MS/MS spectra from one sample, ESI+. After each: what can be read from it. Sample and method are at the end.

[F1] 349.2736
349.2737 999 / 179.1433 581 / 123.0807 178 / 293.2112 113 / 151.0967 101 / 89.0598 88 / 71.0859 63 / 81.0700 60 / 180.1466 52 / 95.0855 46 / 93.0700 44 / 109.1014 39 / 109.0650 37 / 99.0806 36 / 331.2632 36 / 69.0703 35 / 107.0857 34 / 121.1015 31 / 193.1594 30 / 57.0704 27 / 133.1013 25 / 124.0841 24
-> The ion is C22H37O3+. Confidence 0.99. RT 401 s.
Peak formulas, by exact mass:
57.0704 = C4H9+
69.0703 = C5H9+
71.0859 = C5H11+
81.0700 = C6H9+
93.0700 = C7H9+
95.0855 = C7H11+
99.0806 = C6H11O+
107.0857 = C8H11+
109.0650 = C7H9O+
109.1014 = C8H13+
121.1015 = C9H13+
123.0807 = C8H11O+
133.1013 = C10H13+
179.1433 = C12H19O+
193.1594 = C13H21O+
293.2112 = C18H29O3+ (loss of C4H8)
331.2632 = C22H35O2+ (loss of H2O)
349.2737 = C22H37O3+ precursor

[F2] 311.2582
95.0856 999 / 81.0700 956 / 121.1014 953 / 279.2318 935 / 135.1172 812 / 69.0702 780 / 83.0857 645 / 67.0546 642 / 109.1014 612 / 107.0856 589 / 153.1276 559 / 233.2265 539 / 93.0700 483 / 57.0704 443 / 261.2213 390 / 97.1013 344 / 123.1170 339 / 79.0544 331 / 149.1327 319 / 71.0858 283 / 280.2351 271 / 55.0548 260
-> The ion is C19H35O3+. Confidence 1.00. RT 404 s.
Peak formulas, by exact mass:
55.0548 = C4H7+
57.0704 = C4H9+
67.0546 = C5H7+
69.0702 = C5H9+
71.0858 = C5H11+
79.0544 = C6H7+
81.0700 = C6H9+
83.0857 = C6H11+
93.0700 = C7H9+
95.0856 = C7H11+
97.1013 = C7H13+
107.0856 = C8H11+
109.1014 = C8H13+
121.1014 = C9H13+
123.1170 = C9H15+
135.1172 = C10H15+
149.1327 = C11H17+
153.1276 = C10H17O+
233.2265 = C17H29+ (loss of C2H6O3)
261.2213 = C18H29O+ (loss of CH6O2)
279.2318 = C18H31O2+ (loss of CH4O)

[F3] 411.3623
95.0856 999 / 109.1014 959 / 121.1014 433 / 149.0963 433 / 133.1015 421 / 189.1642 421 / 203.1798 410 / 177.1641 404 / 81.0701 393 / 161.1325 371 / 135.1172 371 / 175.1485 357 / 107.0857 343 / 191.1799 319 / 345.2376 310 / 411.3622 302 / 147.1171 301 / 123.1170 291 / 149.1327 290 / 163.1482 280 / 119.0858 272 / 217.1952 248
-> The ion is C29H47O+. Confidence 0.99. RT 405 s.
Peak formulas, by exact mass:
81.0701 = C6H9+
95.0856 = C7H11+
107.0857 = C8H11+
109.1014 = C8H13+
119.0858 = C9H11+
121.1014 = C9H13+
123.1170 = C9H15+
133.1015 = C10H13+
135.1172 = C10H15+
147.1171 = C11H15+
149.0963 = C10H13O+
149.1327 = C11H17+
161.1325 = C12H17+
163.1482 = C12H19+
175.1485 = C13H19+
177.1641 = C13H21+
189.1642 = C14H21+
191.1799 = C14H23+
203.1798 = C15H23+
217.1952 = C16H25+
411.3622 = C29H47O+ precursor

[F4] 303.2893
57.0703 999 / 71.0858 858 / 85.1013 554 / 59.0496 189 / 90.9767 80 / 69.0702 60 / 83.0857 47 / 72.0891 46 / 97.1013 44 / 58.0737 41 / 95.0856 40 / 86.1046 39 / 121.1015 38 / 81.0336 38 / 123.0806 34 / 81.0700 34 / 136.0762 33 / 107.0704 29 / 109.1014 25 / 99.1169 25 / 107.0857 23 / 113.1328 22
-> Ion C18H39O3+, likely [M+H]+ of C18H38O3; structure open. Confidence 0.92. RT 407 s.
Peak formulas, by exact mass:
57.0703 = C4H9+
59.0496 = C3H7O+
69.0702 = C5H9+
71.0858 = C5H11+
83.0857 = C6H11+
85.1013 = C6H13+
95.0856 = C7H11+
97.1013 = C7H13+

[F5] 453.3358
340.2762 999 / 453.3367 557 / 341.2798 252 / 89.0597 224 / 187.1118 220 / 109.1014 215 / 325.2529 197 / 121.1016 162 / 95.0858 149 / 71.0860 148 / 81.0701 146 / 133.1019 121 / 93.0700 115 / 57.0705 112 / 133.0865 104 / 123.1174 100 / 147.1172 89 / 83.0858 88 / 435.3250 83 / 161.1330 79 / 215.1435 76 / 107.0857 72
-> The ion is C30H45O3+. Confidence 0.96. RT 408 s.
Peak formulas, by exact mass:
57.0705 = C4H9+
71.0860 = C5H11+
81.0701 = C6H9+
83.0858 = C6H11+
93.0700 = C7H9+
95.0858 = C7H11+
107.0857 = C8H11+
109.1014 = C8H13+
121.1016 = C9H13+
123.1174 = C9H15+
133.1019 = C10H13+
147.1172 = C11H15+
161.1330 = C12H17+
187.1118 = C13H15O+
215.1435 = C15H19O+
325.2529 = C23H33O+
340.2762 = C24H36O+•
435.3250 = C30H43O2+ (loss of H2O)
453.3367 = C30H45O3+ precursor

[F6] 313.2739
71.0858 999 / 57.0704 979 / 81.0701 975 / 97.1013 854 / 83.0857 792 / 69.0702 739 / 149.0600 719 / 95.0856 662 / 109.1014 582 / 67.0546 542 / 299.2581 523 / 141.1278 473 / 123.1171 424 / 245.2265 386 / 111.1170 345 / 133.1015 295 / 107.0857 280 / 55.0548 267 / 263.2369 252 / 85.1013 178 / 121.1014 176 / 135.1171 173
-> The ion is C19H37O3+. Likely class: Fatty Acyls. Confidence 1.00. RT 409 s.
Peak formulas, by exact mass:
55.0548 = C4H7+
57.0704 = C4H9+
67.0546 = C5H7+
69.0702 = C5H9+
71.0858 = C5H11+
81.0701 = C6H9+
83.0857 = C6H11+
85.1013 = C6H13+
95.0856 = C7H11+
97.1013 = C7H13+
107.0857 = C8H11+
109.1014 = C8H13+
111.1170 = C8H15+
121.1014 = C9H13+
123.1171 = C9H15+
133.1015 = C10H13+
135.1171 = C10H15+
141.1278 = C9H17O+
245.2265 = C18H29+ (loss of CH8O3)
263.2369 = C18H31O+ (loss of CH6O2)
299.2581 = C18H35O3+ (loss of CH2)

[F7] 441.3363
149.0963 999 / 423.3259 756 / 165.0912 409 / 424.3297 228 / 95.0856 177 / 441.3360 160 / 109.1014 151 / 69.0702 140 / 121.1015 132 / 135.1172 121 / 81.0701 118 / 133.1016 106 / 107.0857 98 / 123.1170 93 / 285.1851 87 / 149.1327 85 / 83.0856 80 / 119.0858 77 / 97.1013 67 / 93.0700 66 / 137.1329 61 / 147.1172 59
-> The ion is C29H45O3+. Confidence 1.00. RT 409 s.
Peak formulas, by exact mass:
69.0702 = C5H9+
81.0701 = C6H9+
83.0856 = C6H11+
93.0700 = C7H9+
95.0856 = C7H11+
97.1013 = C7H13+
107.0857 = C8H11+
109.1014 = C8H13+
119.0858 = C9H11+
121.1015 = C9H13+
123.1170 = C9H15+
133.1016 = C10H13+
135.1172 = C10H15+
137.1329 = C10H17+
147.1172 = C11H15+
149.0963 = C10H13O+
149.1327 = C11H17+
165.0912 = C10H13O2+
285.1851 = C19H25O2+
423.3259 = C29H43O2+ (loss of H2O)
441.3360 = C29H45O3+ precursor

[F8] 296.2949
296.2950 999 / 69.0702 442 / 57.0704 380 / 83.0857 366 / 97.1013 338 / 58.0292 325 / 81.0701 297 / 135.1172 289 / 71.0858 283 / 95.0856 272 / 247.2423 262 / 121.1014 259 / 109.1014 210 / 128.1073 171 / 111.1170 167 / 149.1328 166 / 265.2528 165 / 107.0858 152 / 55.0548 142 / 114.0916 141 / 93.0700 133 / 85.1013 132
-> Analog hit: FA 18:1 amide | [M+H]+ | delta +14.0157 | +CH2. (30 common, 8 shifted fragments) Formula C19H37NO, [M+H]+. Likely change: one more CH2 (methylated form or homolog). RT 411 s.
Peak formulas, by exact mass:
55.0548 = C4H7+
57.0704 = C4H9+
69.0702 = C5H9+
71.0858 = C5H11+
81.0701 = C6H9+
83.0857 = C6H11+
85.1013 = C6H13+
93.0700 = C7H9+
95.0856 = C7H11+
97.1013 = C7H13+
107.0858 = C8H11+
109.1014 = C8H13+
111.1170 = C8H15+
114.0916 = C6H12NO+
121.1014 = C9H13+
128.1073 = C7H14NO+
135.1172 = C10H15+
149.1328 = C11H17+
247.2423 = C18H31+ (loss of CH7NO)
265.2528 = C18H33O+ (loss of CH5N)
296.2950 = C19H38NO+ precursor

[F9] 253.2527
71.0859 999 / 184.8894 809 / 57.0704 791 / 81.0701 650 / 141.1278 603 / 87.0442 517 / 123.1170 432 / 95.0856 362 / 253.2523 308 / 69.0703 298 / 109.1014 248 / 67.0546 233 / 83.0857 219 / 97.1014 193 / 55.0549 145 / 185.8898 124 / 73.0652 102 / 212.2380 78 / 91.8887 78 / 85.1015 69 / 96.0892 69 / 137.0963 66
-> The ion is C17H33O+. Likely class: Fatty Acyls. Confidence 1.00. RT 412 s.
Peak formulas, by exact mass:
55.0549 = C4H7+
57.0704 = C4H9+
67.0546 = C5H7+
69.0703 = C5H9+
71.0859 = C5H11+
73.0652 = C4H9O+
81.0701 = C6H9+
83.0857 = C6H11+
85.1015 = C6H13+
95.0856 = C7H11+
97.1014 = C7H13+
109.1014 = C8H13+
123.1170 = C9H15+
141.1278 = C9H17O+
253.2523 = C17H33O+ precursor

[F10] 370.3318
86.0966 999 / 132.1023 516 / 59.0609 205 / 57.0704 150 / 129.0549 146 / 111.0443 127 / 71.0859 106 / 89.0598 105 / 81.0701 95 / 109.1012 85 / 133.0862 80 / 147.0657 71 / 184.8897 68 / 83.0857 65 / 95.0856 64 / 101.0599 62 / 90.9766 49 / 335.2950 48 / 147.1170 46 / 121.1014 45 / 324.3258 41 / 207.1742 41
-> Formula C22H43NO3, ion [M+H]+. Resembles Leu-C16:0 (O=C(O)C(CC(C)C)NC(=O)CCCCCCCCCCCCCCC) but not peak for peak; possibly an isomer. Chain isomers are possible. RT 412 s.
Peak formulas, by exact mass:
57.0704 = C4H9+
71.0859 = C5H11+
81.0701 = C6H9+
83.0857 = C6H11+
86.0966 = C5H12N+
95.0856 = C7H11+
109.1012 = C8H13+
132.1023 = C6H14NO2+
147.1170 = C11H15+
324.3258 = C21H42NO+ (loss of CH2O2)

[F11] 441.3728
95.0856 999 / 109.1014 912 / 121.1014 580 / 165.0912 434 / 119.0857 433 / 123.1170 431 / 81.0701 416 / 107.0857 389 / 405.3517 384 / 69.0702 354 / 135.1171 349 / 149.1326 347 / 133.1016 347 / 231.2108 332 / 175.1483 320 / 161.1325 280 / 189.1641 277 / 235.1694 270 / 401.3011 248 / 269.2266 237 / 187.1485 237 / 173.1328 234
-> Ion C30H49O2+, likely [M+H]+ of C30H48O2; structure open. Likely class: Prenol lipids. Confidence 0.81. RT 417 s.
Ranked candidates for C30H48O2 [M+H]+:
8% allobetulone, CC1(C)CCC23CCC4(C)C(CCC5C6(C)CCC(=O)C(C)(C)C6CCC54C)C2C1OC3
6% Canophyllal, CC1C(=O)CCC2C1(C)CCC1C2(C)CCC2(C)C3CC(C)(C)CCC3(C=O)CCC12C
86% other
Peak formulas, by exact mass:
69.0702 = C5H9+
81.0701 = C6H9+
95.0856 = C7H11+
107.0857 = C8H11+
109.1014 = C8H13+
119.0857 = C9H11+
121.1014 = C9H13+
123.1170 = C9H15+
133.1016 = C10H13+
135.1171 = C10H15+
149.1326 = C11H17+
161.1325 = C12H17+
165.0912 = C10H13O2+
173.1328 = C13H17+
175.1483 = C13H19+
187.1485 = C14H19+
189.1641 = C14H21+
231.2108 = C17H27+
235.1694 = C15H23O2+
269.2266 = C20H29+
405.3517 = C30H45+ (loss of 2 H2O)

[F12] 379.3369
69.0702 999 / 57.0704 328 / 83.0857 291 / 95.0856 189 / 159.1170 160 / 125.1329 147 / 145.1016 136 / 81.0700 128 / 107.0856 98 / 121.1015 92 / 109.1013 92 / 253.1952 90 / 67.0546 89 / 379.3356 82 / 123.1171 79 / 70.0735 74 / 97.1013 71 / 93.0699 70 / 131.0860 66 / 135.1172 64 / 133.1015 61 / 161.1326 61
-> The ion is C28H43+. Likely class: Steroids and steroid derivatives. Confidence 1.00. RT 417 s.
Ranked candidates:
26% Ergosterol, CC(C)C(C)C=CC(C)C1CCC2C3=CC=C4CC(O)CCC4(C)C3CCC21C as [M+H-H2O]+
8% CC(C)C(C)C=CC(C)C1CCC2C3C(O)C=C4CC(O)CCC4(C)C3CCC12C as [M+H-2H2O]+
4% CC1=C(C=CC2=CCCC3(C)C2CCC3C(C)C=CC(C)C(C)C)CC(O)CC1 as [M+H-H2O]+
3% ergosta-7,22-diene-3beta,6beta-diol, CC(C)C(C)C=CC(C)C1CCC2C3=CC(O)C4CC(O)CCC4(C)C3CCC21C as [M+H-2H2O]+
59% other
Peak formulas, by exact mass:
57.0704 = C4H9+
67.0546 = C5H7+
69.0702 = C5H9+
81.0700 = C6H9+
83.0857 = C6H11+
93.0699 = C7H9+
95.0856 = C7H11+
97.1013 = C7H13+
107.0856 = C8H11+
109.1013 = C8H13+
121.1015 = C9H13+
123.1171 = C9H15+
125.1329 = C9H17+
131.0860 = C10H11+
133.1015 = C10H13+
135.1172 = C10H15+
145.1016 = C11H13+
159.1170 = C12H15+
161.1326 = C12H17+
253.1952 = C19H25+
379.3356 = C28H43+ precursor

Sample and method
Sample origin: Homo sapiens
MS platform: Q Exactive
Study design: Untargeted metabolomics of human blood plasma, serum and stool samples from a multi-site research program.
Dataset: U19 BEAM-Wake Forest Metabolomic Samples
